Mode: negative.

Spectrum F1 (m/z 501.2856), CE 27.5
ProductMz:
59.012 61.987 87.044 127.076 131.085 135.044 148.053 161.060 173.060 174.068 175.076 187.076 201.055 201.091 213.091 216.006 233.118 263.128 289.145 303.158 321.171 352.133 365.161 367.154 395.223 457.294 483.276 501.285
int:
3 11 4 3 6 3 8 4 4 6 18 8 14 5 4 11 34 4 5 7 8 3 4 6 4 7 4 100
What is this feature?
Ion formula C29H41O7-; adduct and structure open.
Annotated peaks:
  148.053 C9H8O2-•
  175.076 C11H11O2-
  187.076 C12H11O2-
  233.118 C14H17O3-
  289.145 C17H21O4-
  321.171 C18H25O5-
  365.161 C19H25O7-
  395.223 C25H31O4-
  483.276 C29H39O6- loss of H2O
  501.285 C29H41O7- precursor

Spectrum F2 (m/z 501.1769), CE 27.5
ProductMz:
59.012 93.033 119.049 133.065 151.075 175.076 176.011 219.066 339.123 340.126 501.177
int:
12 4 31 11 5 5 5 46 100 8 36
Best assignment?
Likely formula C26H30O10 ([M-H]-, ion C26H29O10-). Class: Flavonoids.
Annotated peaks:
  219.066 C12H11O4-
  339.123 C20H19O5-
  501.177 C26H29O10- precursor

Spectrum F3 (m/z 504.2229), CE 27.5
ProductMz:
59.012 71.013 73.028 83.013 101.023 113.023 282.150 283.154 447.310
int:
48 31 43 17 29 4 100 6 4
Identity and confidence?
Formula C25H30F3N5O3 ([M-H]-), rings plus double bonds: 12. No structure assigned.
Annotated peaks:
  282.150 C18H20NO2-

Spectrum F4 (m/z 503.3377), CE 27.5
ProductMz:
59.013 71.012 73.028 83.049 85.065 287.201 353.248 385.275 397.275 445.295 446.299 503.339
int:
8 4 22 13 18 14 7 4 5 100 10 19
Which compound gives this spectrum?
Ion formula C30H47O6-; adduct and structure open.
Annotated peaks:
  287.201 C19H27O2-
  353.248 C24H33O2-
  385.275 C25H37O3-
  397.275 C26H37O3-
  445.295 C27H41O5- loss of C3H6O
  503.339 C30H47O6- precursor

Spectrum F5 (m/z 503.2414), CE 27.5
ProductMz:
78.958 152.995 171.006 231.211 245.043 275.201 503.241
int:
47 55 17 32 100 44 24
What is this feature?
[M-H]- of LPG 18:4, C24H41O9P (rule-based lipid annotation). Double-bond position and branching are not determined.
Annotated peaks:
  231.211 C17H27-
  245.043 C6H14O8P-
  275.201 C18H27O2-
  503.241 C24H40O9P- precursor

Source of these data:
Source given for the study: Citrus trifoliata
Mass spectrometer: Q Exactive
Data set: Reference metabolome of Citrus trifoliata, several tissues, redundant spectra removed
